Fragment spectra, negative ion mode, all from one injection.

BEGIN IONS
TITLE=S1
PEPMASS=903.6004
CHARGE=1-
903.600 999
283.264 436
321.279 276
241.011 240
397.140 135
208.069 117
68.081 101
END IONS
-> Level 3: PI 18:0_21:2 | C48H89O13P | [M-H]-.
Peak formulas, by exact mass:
  m/z 903.600 C48H88O13P- (precursor)
  m/z 321.279 C21H37O2-
  m/z 283.264 C18H35O2-
  m/z 241.011 C6H10O8P-

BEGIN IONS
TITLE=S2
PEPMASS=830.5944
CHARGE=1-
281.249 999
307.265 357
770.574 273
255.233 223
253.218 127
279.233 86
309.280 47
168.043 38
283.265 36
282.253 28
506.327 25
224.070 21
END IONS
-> Head-group and chain ions give phosphatidylcholine: PC 18:1_18:1, C44H84NO8P, [M+HCOO]-. Chain lengths come from the fragments; sn-positions and double-bond positions are open.
Peak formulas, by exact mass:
  m/z 770.574 C43H81NO8P- (loss of C2H4O2)
  m/z 309.280 C20H37O2-
  m/z 307.265 C20H35O2-
  m/z 281.249 C18H33O2-
  m/z 279.233 C18H31O2-
  m/z 255.233 C16H31O2-
  m/z 253.218 C16H29O2-

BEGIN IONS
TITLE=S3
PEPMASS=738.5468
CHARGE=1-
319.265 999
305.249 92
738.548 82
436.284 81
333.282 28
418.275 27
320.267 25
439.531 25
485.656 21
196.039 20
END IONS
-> Ion C42H77NO7P-, likely [M-H]- of C42H78NO7P; structure open.
Peak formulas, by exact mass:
  m/z 738.548 C42H77NO7P- (precursor)
  m/z 436.284 C21H43NO6P-
  m/z 319.265 C21H35O2-
  m/z 305.249 C20H33O2-

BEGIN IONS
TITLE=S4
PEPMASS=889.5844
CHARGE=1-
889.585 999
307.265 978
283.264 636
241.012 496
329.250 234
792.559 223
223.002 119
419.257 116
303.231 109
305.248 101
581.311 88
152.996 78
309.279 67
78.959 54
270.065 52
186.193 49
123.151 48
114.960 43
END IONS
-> Level 3: PI 18:0_20:2 | C47H87O13P | [M-H]-.
Peak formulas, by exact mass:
  m/z 889.585 C47H86O13P- (precursor)
  m/z 581.311 C27H50O11P-
  m/z 419.257 C21H40O6P-
  m/z 329.250 C22H33O2-
  m/z 309.279 C20H37O2-
  m/z 307.265 C20H35O2-
  m/z 305.248 C20H33O2-
  m/z 283.264 C18H35O2-
  m/z 241.012 C6H10O8P-
  m/z 223.002 C6H8O7P-
  m/z 152.996 C3H6O5P-
  m/z 114.960 C3O3P-
  m/z 78.959 O3P-

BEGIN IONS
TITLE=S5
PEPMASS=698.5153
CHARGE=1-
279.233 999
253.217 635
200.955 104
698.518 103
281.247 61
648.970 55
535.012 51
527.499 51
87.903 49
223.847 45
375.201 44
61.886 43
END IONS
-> Ion C39H73NO7P-, likely [M-H]- of C39H74NO7P; structure open.
Peak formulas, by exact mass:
  m/z 698.518 C39H73NO7P- (precursor)
  m/z 279.233 C18H31O2-
  m/z 253.217 C16H29O2-

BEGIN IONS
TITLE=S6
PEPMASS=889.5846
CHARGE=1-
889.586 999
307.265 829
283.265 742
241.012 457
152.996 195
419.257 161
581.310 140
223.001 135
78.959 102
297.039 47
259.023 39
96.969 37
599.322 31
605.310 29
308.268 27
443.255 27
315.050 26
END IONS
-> Lipid: PI 18:0_20:2 (C47H87O13P, [M-H]-). Double-bond positions are not determined.
Peak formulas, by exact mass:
  m/z 889.586 C47H86O13P- (precursor)
  m/z 581.310 C27H50O11P-
  m/z 419.257 C21H40O6P-
  m/z 307.265 C20H35O2-
  m/z 283.265 C18H35O2-
  m/z 259.023 C6H12O9P-
  m/z 241.012 C6H10O8P-
  m/z 223.001 C6H8O7P-
  m/z 152.996 C3H6O5P-
  m/z 96.969 H2O4P-
  m/z 78.959 O3P-

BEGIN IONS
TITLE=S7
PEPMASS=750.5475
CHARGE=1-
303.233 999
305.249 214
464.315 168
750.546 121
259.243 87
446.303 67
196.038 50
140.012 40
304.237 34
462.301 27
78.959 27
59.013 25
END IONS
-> The ion is C43H77NO7P-.
Peak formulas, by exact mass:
  m/z 750.546 C43H77NO7P- (precursor)
  m/z 464.315 C23H47NO6P-
  m/z 446.303 C23H45NO5P-
  m/z 305.249 C20H33O2-
  m/z 303.233 C20H31O2-
  m/z 259.243 C19H31-
  m/z 196.038 C5H11NO5P-

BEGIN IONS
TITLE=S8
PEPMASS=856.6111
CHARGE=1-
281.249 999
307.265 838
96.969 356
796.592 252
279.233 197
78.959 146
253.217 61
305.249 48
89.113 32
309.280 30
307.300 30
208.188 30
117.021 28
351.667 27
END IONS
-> PC 18:1_20:2, C46H86NO8P, [M+HCOO]-; phosphatidylcholine by its class-specific fragments. Chain lengths come from the fragments; sn-positions and double-bond positions are open.
Peak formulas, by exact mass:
  m/z 307.265 C20H35O2-
  m/z 305.249 C20H33O2-
  m/z 281.249 C18H33O2-
  m/z 279.233 C18H31O2-
  m/z 253.217 C16H29O2-
  m/z 96.969 H2O4P-
  m/z 78.959 O3P-

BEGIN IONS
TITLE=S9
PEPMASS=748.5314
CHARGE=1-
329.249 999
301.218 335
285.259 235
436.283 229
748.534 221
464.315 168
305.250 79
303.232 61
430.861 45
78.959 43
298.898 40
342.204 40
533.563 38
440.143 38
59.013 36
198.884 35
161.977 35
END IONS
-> The ion is C43H75NO7P-.
Peak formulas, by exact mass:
  m/z 748.534 C43H75NO7P- (precursor)
  m/z 464.315 C23H47NO6P-
  m/z 436.283 C21H43NO6P-
  m/z 342.204 C14H33NO6P-
  m/z 329.249 C22H33O2-
  m/z 305.250 C20H33O2-
  m/z 303.232 C20H31O2-
  m/z 301.218 C20H29O2-
  m/z 285.259 C21H33-
  m/z 78.959 O3P-

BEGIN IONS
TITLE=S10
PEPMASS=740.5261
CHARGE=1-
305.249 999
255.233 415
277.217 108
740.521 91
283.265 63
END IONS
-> Ion C41H75NO8P-, likely [M-H]- of C41H76NO8P; structure open.
Peak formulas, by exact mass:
  m/z 740.521 C41H75NO8P- (precursor)
  m/z 305.249 C20H33O2-
  m/z 283.265 C18H35O2-
  m/z 277.217 C18H29O2-
  m/z 255.233 C16H31O2-

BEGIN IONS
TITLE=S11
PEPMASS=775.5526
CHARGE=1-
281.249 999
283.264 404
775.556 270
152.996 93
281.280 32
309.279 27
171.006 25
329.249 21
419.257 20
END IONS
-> [M-H]- of PG 18:0_18:1, C42H81O10P (rule-based lipid annotation). Chain lengths come from the fragments; sn-positions and double-bond positions are open.
Peak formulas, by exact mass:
  m/z 775.556 C42H80O10P- (precursor)
  m/z 283.264 C18H35O2-
  m/z 281.249 C18H33O2-
  m/z 152.996 C3H6O5P-

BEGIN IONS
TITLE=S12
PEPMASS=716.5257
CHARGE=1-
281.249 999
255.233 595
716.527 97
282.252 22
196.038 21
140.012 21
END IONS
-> Lipid: PE 16:0_18:1 (C39H76NO8P, [M-H]-). Chain lengths come from the fragments; sn-positions and double-bond positions are open.
Peak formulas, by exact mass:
  m/z 716.527 C39H75NO8P- (precursor)
  m/z 281.249 C18H33O2-
  m/z 255.233 C16H31O2-

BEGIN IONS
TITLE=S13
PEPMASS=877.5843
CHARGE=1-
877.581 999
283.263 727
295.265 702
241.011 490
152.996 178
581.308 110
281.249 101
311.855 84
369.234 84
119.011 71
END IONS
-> PI 18:0_19:1, C46H87O13P, [M-H]-; phosphatidylinositol by its class-specific fragments.
Peak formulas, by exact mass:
  m/z 877.581 C46H86O13P- (precursor)
  m/z 581.308 C27H50O11P-
  m/z 295.265 C19H35O2-
  m/z 283.263 C18H35O2-
  m/z 281.249 C18H33O2-
  m/z 241.011 C6H10O8P-
  m/z 152.996 C3H6O5P-

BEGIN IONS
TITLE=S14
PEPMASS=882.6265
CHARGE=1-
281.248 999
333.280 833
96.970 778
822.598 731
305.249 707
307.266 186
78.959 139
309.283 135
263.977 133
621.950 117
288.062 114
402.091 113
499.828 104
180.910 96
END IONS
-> Fragments are those of a phosphatidylcholine. Mass fits PC 18:1_22:3, C48H88NO8P, as [M+HCOO]-. Double-bond positions are not determined.
Peak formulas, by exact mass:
  m/z 333.280 C22H37O2-
  m/z 307.266 C20H35O2-
  m/z 305.249 C20H33O2-
  m/z 281.248 C18H33O2-
  m/z 96.970 H2O4P-
  m/z 78.959 O3P-

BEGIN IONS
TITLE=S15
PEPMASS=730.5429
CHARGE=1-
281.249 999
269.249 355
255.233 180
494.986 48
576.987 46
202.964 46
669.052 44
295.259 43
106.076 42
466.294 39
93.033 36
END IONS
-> Ion C40H77NO8P-, likely [M-H]- of C40H78NO8P; structure open.
Peak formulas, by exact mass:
  m/z 281.249 C18H33O2-
  m/z 269.249 C17H33O2-
  m/z 255.233 C16H31O2-

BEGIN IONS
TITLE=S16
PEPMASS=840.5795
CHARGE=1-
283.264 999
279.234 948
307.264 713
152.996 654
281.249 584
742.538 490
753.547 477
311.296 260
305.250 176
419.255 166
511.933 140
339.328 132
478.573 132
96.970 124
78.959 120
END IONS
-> phosphatidylserine; PS 20:0_20:3; C46H84NO10P; [M-H]-. Chain lengths come from the fragments; sn-positions and double-bond positions are open.
Peak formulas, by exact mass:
  m/z 753.547 C43H78O8P- (loss of C3H5NO2)
  m/z 742.538 C41H77NO8P- (loss of C5H6O2)
  m/z 339.328 C22H43O2-
  m/z 311.296 C20H39O2-
  m/z 307.264 C20H35O2-
  m/z 305.250 C20H33O2-
  m/z 283.264 C18H35O2-
  m/z 281.249 C18H33O2-
  m/z 279.234 C18H31O2-
  m/z 152.996 C3H6O5P-
  m/z 96.970 H2O4P-
  m/z 78.959 O3P-

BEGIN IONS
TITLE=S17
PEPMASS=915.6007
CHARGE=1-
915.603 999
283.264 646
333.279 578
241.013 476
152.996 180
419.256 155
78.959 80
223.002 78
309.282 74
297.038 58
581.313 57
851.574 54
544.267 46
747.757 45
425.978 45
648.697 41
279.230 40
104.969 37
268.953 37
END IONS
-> Fragments are those of a phosphatidylinositol. Mass fits PI 18:0_22:3, C49H89O13P, as [M-H]-. Chain lengths come from the fragments; sn-positions and double-bond positions are open.
Peak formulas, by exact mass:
  m/z 915.603 C49H88O13P- (precursor)
  m/z 419.256 C21H40O6P-
  m/z 333.279 C22H37O2-
  m/z 297.038 C9H14O9P-
  m/z 283.264 C18H35O2-
  m/z 241.013 C6H10O8P-
  m/z 223.002 C6H8O7P-
  m/z 152.996 C3H6O5P-
  m/z 78.959 O3P-

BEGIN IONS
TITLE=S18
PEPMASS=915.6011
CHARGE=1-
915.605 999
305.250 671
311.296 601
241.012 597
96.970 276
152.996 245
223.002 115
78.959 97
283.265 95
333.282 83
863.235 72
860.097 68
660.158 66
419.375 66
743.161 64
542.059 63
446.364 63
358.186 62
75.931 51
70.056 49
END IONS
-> Fragments are those of a phosphatidylinositol. Mass fits PI 20:0_20:3, C49H89O13P, as [M-H]-. Chain lengths come from the fragments; sn-positions and double-bond positions are open.
Peak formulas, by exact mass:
  m/z 915.605 C49H88O13P- (precursor)
  m/z 419.375 C24H51O5-
  m/z 333.282 C22H37O2-
  m/z 311.296 C20H39O2-
  m/z 305.250 C20H33O2-
  m/z 283.265 C18H35O2-
  m/z 241.012 C6H10O8P-
  m/z 223.002 C6H8O7P-
  m/z 152.996 C3H6O5P-
  m/z 96.970 H2O4P-
  m/z 78.959 O3P-

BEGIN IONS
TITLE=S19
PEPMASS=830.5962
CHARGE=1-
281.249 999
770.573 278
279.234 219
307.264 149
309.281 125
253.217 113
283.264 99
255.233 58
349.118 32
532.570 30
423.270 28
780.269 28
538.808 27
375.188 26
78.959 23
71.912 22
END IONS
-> Lipid: PC 18:1_18:1 (C44H84NO8P, [M+HCOO]-).
Peak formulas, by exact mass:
  m/z 770.573 C43H81NO8P- (loss of C2H4O2)
  m/z 309.281 C20H37O2-
  m/z 307.264 C20H35O2-
  m/z 283.264 C18H35O2-
  m/z 281.249 C18H33O2-
  m/z 279.234 C18H31O2-
  m/z 255.233 C16H31O2-
  m/z 253.217 C16H29O2-

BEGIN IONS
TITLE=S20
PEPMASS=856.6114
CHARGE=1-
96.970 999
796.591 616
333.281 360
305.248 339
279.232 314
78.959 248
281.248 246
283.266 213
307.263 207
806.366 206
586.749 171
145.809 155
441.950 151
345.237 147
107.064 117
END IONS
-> phosphatidylcholine; PC 38:3; C46H86NO8P; [M+HCOO]-. Sum composition; the individual chains are not resolved.
Peak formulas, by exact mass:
  m/z 333.281 C22H37O2-
  m/z 307.263 C20H35O2-
  m/z 305.248 C20H33O2-
  m/z 281.248 C18H33O2-
  m/z 96.970 H2O4P-
  m/z 78.959 O3P-

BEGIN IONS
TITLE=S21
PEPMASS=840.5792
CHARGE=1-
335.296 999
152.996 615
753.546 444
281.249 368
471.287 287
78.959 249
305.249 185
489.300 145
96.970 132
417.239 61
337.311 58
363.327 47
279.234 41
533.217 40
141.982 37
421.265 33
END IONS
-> Fragments are those of a phosphatidylserine. Mass fits PS 18:1_22:2, C46H84NO10P, as [M-H]-.
Peak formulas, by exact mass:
  m/z 753.546 C43H78O8P- (loss of C3H5NO2)
  m/z 489.300 C25H46O7P-
  m/z 471.287 C25H44O6P-
  m/z 363.327 C24H43O2-
  m/z 337.311 C22H41O2-
  m/z 335.296 C22H39O2-
  m/z 305.249 C20H33O2-
  m/z 281.249 C18H33O2-
  m/z 279.234 C18H31O2-
  m/z 152.996 C3H6O5P-
  m/z 96.970 H2O4P-
  m/z 78.959 O3P-

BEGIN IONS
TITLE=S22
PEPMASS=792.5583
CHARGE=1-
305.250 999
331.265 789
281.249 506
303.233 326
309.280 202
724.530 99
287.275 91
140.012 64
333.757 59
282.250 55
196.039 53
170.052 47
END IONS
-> Level 3: PE 40:5 | C45H80NO8P | [M-H]-.
Peak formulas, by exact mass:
  m/z 724.530 C41H75NO7P- (loss of C4H4O)
  m/z 331.265 C22H35O2-
  m/z 309.280 C20H37O2-
  m/z 305.250 C20H33O2-
  m/z 303.233 C20H31O2-
  m/z 287.275 C21H35-
  m/z 281.249 C18H33O2-
  m/z 196.039 C5H11NO5P-
  m/z 140.012 C2H7NO4P-

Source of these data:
Species: Homo sapiens
Acquired on: Thermo Q Exactive Orbitrap
Sample: method: negative polarity, reversed-phase C18; strain: LNCaP AI; material: LNCaP AI cells; extract: butanol-methanol (1:1); chromatography: Reversed phase; Acquity CSH C18 (100 x 2.1mm, 1.7um)
Data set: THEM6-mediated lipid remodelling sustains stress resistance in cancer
